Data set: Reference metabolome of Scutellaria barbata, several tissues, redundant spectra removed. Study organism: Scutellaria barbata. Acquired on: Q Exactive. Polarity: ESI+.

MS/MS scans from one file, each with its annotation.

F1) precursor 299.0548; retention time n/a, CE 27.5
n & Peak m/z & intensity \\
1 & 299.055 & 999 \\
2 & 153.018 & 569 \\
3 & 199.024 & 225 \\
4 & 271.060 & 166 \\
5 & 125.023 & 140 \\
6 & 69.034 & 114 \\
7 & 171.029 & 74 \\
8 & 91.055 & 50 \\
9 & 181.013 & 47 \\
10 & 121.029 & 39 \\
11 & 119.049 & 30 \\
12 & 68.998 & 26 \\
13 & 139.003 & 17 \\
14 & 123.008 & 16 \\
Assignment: C16H11O6+; most likely C16H10O6 as [M+H]+. No structure assigned.
Assigned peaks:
299.055 C16H11O6+ (precursor)
271.060 C15H11O5+
199.024 C8H7O6+
181.013 C8H5O5+
153.018 C7H5O4+
125.023 C6H5O3+
121.029 C7H5O2+
119.049 C8H7O+
69.034 C4H5O+
68.998 C3HO2+

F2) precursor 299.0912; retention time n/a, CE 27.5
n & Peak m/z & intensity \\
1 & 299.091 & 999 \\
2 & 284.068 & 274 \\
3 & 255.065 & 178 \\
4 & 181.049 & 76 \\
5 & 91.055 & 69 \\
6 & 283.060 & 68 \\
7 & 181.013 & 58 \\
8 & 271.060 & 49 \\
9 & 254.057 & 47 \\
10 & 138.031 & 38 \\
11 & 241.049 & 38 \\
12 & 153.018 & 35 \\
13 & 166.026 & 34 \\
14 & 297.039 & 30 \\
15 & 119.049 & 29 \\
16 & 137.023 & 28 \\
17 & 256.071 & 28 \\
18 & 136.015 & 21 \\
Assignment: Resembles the [M+H]+ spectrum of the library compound (COc1cc(OC)c2c(=O)cc(-c3ccc(O)c(O)c3)oc2c1, m/z 315.0863); the precursor differs by -O. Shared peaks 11, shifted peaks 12. So [M+H]+ of C17H14O5. The formula is firmer than the structure.
Assigned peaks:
299.091 C17H15O5+ (precursor)
284.068 C16H12O5+•
283.060 C16H11O5+
271.060 C15H11O5+
255.065 C15H11O4+
254.057 C15H10O4+•
241.049 C14H9O4+
181.049 C9H9O4+
166.026 C8H6O4+•
138.031 C7H6O3+•
137.023 C7H5O3+
119.049 C8H7O+

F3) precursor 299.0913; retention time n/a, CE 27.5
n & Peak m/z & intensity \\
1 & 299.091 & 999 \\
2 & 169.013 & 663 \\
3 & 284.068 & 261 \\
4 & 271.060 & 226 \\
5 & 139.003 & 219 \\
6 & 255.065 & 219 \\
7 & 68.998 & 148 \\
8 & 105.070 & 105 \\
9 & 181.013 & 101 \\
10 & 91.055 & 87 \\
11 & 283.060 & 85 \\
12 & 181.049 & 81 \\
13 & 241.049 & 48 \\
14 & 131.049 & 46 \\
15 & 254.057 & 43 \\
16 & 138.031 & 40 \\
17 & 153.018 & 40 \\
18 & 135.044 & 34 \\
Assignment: Composition C17H15O5+; not identified further.
Assigned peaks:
299.091 C17H15O5+ (precursor)
284.068 C16H12O5+•
283.060 C16H11O5+
271.060 C15H11O5+
255.065 C15H11O4+
241.049 C14H9O4+
181.049 C9H9O4+
181.013 C8H5O5+
169.013 C7H5O5+
153.018 C7H5O4+
135.044 C8H7O2+
131.049 C9H7O+
105.070 C8H9+
91.055 C7H7+
68.998 C3HO2+

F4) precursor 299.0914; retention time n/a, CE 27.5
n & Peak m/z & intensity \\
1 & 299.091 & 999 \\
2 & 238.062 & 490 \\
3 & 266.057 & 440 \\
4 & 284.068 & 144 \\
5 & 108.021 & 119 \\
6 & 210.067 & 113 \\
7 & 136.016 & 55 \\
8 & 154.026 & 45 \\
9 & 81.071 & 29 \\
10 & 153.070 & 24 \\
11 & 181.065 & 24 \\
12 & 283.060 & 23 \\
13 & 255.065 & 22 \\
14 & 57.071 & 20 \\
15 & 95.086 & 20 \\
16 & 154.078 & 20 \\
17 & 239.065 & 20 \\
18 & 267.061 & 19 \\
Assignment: Level 2: 5-hydroxy-6,7-dimethoxyflavone | C17H14O5 | [M+H]+ | c1(-c2ccccc2)cc(=O)c2c(O)c(OC)c(OC)cc2o1.
Assigned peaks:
299.091 C17H15O5+ (precursor)
284.068 C16H12O5+•
283.060 C16H11O5+
266.057 C16H10O4+•
255.065 C15H11O4+
238.062 C15H10O3+•
210.067 C14H10O2+•
181.065 C13H9O+
153.070 C12H9+
136.016 C7H4O3+•
108.021 C6H4O2+•

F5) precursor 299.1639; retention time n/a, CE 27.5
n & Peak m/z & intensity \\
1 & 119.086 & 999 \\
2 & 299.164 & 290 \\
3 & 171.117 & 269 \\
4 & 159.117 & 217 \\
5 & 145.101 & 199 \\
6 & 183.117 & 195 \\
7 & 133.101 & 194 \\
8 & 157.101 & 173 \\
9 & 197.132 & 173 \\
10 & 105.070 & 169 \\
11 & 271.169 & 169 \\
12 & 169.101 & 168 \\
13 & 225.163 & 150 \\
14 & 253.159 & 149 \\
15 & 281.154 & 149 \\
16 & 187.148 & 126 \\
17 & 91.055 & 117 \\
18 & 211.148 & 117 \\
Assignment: Composition C19H23O3+; not identified further.
Assigned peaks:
299.164 C19H23O3+ (precursor)
281.154 C19H21O2+
271.169 C18H23O2+
253.159 C18H21O+
225.163 C17H21+
211.148 C16H19+
197.132 C15H17+
187.148 C14H19+
183.117 C14H15+
171.117 C13H15+
169.101 C13H13+
159.117 C12H15+
157.101 C12H13+
145.101 C11H13+
133.101 C10H13+
119.086 C9H11+
105.070 C8H9+
91.055 C7H7+

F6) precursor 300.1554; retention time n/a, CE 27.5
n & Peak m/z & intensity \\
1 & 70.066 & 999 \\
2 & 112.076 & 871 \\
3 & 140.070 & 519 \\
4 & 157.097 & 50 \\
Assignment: C13H22N3O5+; most likely C13H21N3O5 as [M+H]+. No structure assigned.
Assigned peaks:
157.097 C7H13N2O2+
140.070 C7H10NO2+
112.076 C6H10NO+
70.066 C4H8N+
Ranked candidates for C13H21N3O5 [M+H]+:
COC(=O)C(CCC(N)=O)NC(=O)C1CCCN1C(C)=O (in silico): 0.20
none of these: 0.80

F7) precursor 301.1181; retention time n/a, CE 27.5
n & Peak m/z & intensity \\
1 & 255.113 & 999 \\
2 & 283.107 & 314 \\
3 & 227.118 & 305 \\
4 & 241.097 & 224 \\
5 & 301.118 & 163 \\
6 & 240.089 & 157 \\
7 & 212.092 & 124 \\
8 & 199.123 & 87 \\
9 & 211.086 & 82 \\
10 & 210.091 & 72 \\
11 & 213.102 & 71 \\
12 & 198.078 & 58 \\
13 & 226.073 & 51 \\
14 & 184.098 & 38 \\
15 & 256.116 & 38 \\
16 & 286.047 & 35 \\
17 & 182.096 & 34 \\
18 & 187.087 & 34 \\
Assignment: C16H17N2O4+; most likely C16H16N2O4 as [M+H]+. No structure assigned.
Assigned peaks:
301.118 C16H17N2O4+ (precursor)
283.107 C16H15N2O3+
255.113 C15H15N2O2+
241.097 C14H13N2O2+
240.089 C14H12N2O2+•
227.118 C14H15N2O+
213.102 C13H13N2O+
212.092 C10H14NO4+
211.086 C13H11N2O+
210.091 C14H12NO+
199.123 C13H15N2+
Ranked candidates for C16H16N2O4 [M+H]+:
C=CC1=C(C)C(=CC2=C(C)C(=CCC(=O)O)C(=O)N2)NC1=O (in silico): 0.05
C=CC1=C(C)C(=O)NC1=CC1=C(C)C(=CCC(=O)O)C(=O)N1 (in silico): 0.05
none of these: 0.90

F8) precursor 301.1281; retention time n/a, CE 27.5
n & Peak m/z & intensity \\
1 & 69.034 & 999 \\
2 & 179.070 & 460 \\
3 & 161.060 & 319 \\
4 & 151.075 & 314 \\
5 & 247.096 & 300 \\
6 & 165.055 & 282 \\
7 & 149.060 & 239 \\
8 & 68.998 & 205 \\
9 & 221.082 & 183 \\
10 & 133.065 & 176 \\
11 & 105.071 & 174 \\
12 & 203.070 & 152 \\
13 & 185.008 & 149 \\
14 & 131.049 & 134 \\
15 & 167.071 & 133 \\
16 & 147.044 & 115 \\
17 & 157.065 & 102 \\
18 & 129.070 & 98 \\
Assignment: C14H21O7+; most likely C14H20O7 as [M+H]+. No structure assigned.
Assigned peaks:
247.096 C14H15O4+
221.082 C12H13O4+
203.070 C12H11O3+
185.008 C7H5O6+
179.070 C10H11O3+
167.071 C9H11O3+
165.055 C9H9O3+
161.060 C10H9O2+
157.065 C11H9O+
151.075 C9H11O2+
149.060 C9H9O2+
147.044 C9H7O2+
133.065 C9H9O+
131.049 C9H7O+
129.070 C10H9+
105.071 C8H9+
69.034 C4H5O+
68.998 C3HO2+
Ranked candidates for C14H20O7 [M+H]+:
CC1OC(OCCc2ccc(O)c(O)c2)C(O)C(O)C1O (in silico): 0.10
none of these: 0.90

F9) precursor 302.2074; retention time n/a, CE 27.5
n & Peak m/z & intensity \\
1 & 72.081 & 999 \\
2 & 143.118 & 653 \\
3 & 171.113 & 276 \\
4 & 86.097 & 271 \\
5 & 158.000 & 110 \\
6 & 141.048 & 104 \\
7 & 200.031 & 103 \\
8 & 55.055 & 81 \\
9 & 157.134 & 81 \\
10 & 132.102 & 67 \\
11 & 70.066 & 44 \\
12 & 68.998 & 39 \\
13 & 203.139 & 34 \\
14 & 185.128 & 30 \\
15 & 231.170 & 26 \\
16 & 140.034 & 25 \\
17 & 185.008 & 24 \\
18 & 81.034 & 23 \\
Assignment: C14H28N3O4+; most likely C14H27N3O4 as [M+H]+. No structure assigned.
Assigned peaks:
171.113 C8H15N2O2+
157.134 C8H17N2O+
143.118 C7H15N2O+
132.102 C6H14NO2+
86.097 C5H12N+
72.081 C4H10N+
70.066 C4H8N+
55.055 C4H7+
Ranked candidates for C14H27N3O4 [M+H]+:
Ala-Val-Ile, CCC(C)C(NC(=O)C(NC(=O)C(C)N)C(C)C)C(=O)O: 0.17
Ala-Val-Leu, CC(C)CC(NC(=O)C(NC(=O)C(C)N)C(C)C)C(=O)O: 0.12
none of these: 0.71

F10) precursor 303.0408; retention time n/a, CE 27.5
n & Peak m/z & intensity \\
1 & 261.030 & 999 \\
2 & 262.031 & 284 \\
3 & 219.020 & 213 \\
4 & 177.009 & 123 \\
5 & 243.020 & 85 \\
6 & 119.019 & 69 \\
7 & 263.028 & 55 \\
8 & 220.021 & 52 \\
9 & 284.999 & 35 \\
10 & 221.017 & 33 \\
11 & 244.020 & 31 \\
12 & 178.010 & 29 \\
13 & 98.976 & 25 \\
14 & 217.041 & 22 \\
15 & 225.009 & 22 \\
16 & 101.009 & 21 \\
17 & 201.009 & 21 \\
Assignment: Unknown.

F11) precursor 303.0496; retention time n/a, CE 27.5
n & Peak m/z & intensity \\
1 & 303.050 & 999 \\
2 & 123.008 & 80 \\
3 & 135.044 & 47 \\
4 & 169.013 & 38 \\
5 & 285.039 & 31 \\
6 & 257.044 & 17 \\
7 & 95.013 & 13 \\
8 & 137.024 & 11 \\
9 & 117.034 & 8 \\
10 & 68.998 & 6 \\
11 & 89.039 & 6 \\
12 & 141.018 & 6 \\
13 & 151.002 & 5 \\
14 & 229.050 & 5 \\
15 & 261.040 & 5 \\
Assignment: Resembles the [M+H]+ spectrum of Norwogonin (O=c1cc(-c2ccccc2)oc2c(O)c(O)cc(O)c12, m/z 271.0601); the precursor differs by +O2. (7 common, 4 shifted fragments) That gives C15H10O7 ([M+H]+). Likely change: two more oxygens. The formula is firmer than the structure.
Assigned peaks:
303.050 C15H11O7+ (precursor)
285.039 C15H9O6+
261.040 C13H9O6+
257.044 C14H9O5+
229.050 C13H9O4+
169.013 C7H5O5+
141.018 C6H5O4+
137.024 C7H5O3+
135.044 C8H7O2+
95.013 C5H3O2+
68.998 C3HO2+

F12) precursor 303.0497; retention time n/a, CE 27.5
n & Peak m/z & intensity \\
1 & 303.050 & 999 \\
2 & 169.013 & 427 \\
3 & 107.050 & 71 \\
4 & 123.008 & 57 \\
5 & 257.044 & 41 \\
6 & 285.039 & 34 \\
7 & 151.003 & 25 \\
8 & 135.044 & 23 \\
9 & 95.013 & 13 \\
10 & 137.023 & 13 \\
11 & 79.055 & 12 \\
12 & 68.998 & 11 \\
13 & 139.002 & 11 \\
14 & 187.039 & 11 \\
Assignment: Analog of 6,2',3'-trihydroxyflavone (O=c1cc(-c2cccc(O)c2O)oc2ccc(O)cc12); mass difference +31.9898, +O2. (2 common, 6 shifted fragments) Formula C15H10O7, [M+H]+. The link is tentative.
Assigned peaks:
303.050 C15H11O7+ (precursor)
285.039 C15H9O6+
257.044 C14H9O5+
169.013 C7H5O5+
137.023 C7H5O3+
135.044 C8H7O2+
107.050 C7H7O+

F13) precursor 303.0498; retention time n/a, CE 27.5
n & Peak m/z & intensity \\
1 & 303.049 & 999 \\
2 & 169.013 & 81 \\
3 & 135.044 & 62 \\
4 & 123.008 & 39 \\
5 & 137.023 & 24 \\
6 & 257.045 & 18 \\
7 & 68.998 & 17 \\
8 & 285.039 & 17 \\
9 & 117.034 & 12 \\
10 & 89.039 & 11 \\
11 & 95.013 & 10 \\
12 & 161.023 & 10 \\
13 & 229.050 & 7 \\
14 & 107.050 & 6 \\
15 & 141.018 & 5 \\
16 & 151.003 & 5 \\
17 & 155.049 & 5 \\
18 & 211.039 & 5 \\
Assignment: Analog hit: 5,3',4'-Trihydroxyflavone | O=c1cc(-c2ccc(O)c(O)c2)oc2cccc(O)c12 | [M+H]+ | delta +31.9898 | +O2. 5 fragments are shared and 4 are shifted. That gives C15H10O7 ([M+H]+). The scaffold is a hypothesis.
Assigned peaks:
303.049 C15H11O7+ (precursor)
285.039 C15H9O6+
257.045 C14H9O5+
229.050 C13H9O4+
169.013 C7H5O5+
161.023 C9H5O3+
137.023 C7H5O3+
135.044 C8H7O2+
117.034 C8H5O+
89.039 C7H5+
68.998 C3HO2+

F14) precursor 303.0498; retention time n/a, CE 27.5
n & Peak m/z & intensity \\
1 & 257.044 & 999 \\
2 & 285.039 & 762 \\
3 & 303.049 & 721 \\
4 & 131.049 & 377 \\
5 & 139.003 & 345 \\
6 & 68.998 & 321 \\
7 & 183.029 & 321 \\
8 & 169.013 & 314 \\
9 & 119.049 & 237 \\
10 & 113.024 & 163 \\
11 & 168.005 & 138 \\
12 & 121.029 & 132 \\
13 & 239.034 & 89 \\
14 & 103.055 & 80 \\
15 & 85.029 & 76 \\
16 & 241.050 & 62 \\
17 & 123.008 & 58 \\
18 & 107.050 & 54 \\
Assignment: Composition C15H11O7+; not identified further.
Assigned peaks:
303.049 C15H11O7+ (precursor)
285.039 C15H9O6+
257.044 C14H9O5+
241.050 C14H9O4+
183.029 C8H7O5+
169.013 C7H5O5+
168.005 C7H4O5+•
131.049 C9H7O+
121.029 C7H5O2+
119.049 C8H7O+
113.024 C5H5O3+
107.050 C7H7O+
103.055 C8H7+
85.029 C4H5O2+
68.998 C3HO2+

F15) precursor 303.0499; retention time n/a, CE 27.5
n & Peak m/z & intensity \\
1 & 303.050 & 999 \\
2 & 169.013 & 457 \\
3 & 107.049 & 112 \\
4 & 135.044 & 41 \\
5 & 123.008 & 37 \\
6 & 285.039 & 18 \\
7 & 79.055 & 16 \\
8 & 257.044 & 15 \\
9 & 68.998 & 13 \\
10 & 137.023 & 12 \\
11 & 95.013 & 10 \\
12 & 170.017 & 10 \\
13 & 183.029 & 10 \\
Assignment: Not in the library, but it fragments like 6,2',3'-trihydroxyflavone (O=c1cc(-c2cccc(O)c2O)oc2ccc(O)cc12) offset by +31.9898 = +O2. 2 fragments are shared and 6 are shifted. Formula C15H10O7, [M+H]+. The link is tentative.
Assigned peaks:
303.050 C15H11O7+ (precursor)
285.039 C15H9O6+
257.044 C14H9O5+
169.013 C7H5O5+
137.023 C7H5O3+
135.044 C8H7O2+
107.049 C7H7O+

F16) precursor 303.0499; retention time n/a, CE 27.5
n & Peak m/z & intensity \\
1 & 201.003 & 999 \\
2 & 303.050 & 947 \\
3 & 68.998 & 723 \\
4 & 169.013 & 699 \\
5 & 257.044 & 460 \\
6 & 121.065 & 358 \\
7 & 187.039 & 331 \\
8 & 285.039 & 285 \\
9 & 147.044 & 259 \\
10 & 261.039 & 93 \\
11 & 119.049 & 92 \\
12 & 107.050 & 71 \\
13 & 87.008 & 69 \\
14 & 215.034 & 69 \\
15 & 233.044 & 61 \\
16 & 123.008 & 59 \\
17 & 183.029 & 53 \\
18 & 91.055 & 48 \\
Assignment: Composition C15H11O7+; not identified further.
Assigned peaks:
303.050 C15H11O7+ (precursor)
285.039 C15H9O6+
261.039 C13H9O6+
257.044 C14H9O5+
233.044 C12H9O5+
215.034 C12H7O4+
201.003 C7H5O7+
187.039 C11H7O3+
183.029 C8H7O5+
169.013 C7H5O5+
147.044 C9H7O2+
119.049 C8H7O+
107.050 C7H7O+
91.055 C7H7+
87.008 C3H3O3+
68.998 C3HO2+

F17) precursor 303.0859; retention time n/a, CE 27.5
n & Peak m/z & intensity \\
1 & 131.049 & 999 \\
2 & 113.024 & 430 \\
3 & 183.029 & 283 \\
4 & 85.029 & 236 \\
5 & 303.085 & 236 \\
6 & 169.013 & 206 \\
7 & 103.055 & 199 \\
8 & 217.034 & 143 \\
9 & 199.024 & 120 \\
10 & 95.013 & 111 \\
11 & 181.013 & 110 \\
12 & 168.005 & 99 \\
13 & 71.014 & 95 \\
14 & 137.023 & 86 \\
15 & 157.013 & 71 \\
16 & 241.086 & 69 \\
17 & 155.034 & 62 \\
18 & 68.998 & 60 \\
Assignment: C16H15O6+; most likely C16H14O6 as [M+H]+. No structure assigned.
Assigned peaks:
303.085 C16H15O6+ (precursor)
241.086 C15H13O3+
199.024 C8H7O6+
183.029 C8H7O5+
181.013 C8H5O5+
169.013 C7H5O5+
157.013 C6H5O5+
155.034 C7H7O4+
137.023 C7H5O3+
131.049 C9H7O+
113.024 C5H5O3+
103.055 C8H7+
95.013 C5H3O2+
85.029 C4H5O2+
71.014 C3H3O2+
68.998 C3HO2+

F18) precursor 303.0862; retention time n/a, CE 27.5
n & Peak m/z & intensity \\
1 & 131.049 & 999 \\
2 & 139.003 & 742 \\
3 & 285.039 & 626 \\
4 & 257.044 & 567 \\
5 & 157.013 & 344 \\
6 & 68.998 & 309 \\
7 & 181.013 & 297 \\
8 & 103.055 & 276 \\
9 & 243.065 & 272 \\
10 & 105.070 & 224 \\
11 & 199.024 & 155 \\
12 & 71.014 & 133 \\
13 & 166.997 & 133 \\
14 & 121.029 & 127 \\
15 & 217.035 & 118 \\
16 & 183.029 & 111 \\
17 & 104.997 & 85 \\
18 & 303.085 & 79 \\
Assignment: C16H15O6+; most likely C16H14O6 as [M+H]+. No structure assigned.
Assigned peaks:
303.085 C16H15O6+ (precursor)
257.044 C14H9O5+
243.065 C14H11O4+
199.024 C8H7O6+
183.029 C8H7O5+
181.013 C8H5O5+
157.013 C6H5O5+
131.049 C9H7O+
121.029 C7H5O2+
105.070 C8H9+
103.055 C8H7+
71.014 C3H3O2+
68.998 C3HO2+
Ranked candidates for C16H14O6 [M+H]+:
Oresbiusin, COc1c(O)c(O)c(O)c2c1C(=O)CC(c1ccccc1)O2: 0.19
COc1c(O)c(O)c(O)c(C(=O)C=Cc2ccccc2)c1O: 0.04
none of these: 0.77

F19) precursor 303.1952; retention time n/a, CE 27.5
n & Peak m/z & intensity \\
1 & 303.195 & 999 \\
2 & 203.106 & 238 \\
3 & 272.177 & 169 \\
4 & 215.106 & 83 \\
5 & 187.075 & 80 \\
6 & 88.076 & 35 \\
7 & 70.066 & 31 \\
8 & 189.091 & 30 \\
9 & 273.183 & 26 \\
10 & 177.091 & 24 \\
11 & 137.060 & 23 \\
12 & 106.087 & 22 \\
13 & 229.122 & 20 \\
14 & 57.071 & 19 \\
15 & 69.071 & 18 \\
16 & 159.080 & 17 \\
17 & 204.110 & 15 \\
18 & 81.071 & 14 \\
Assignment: Level 4: C19H27O3+.
Assigned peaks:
303.195 C19H27O3+ (precursor)
272.177 C18H24O2+•
229.122 C15H17O2+
215.106 C14H15O2+
203.106 C13H15O2+
189.091 C12H13O2+
187.075 C12H11O2+
177.091 C11H13O2+
159.080 C11H11O+
137.060 C8H9O2+
81.071 C6H9+
69.071 C5H9+
57.071 C4H9+

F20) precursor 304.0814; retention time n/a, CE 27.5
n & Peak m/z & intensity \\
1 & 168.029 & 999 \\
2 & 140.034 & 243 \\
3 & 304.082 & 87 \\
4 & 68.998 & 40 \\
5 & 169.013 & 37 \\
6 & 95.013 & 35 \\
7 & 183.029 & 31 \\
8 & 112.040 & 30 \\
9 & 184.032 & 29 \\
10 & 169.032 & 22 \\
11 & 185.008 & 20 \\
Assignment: C15H14NO6+; most likely C15H13NO6 as [M+H]+. No structure assigned.
Assigned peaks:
304.082 C15H14NO6+ (precursor)
168.029 C7H6NO4+
140.034 C6H6NO3+
68.998 C3HO2+
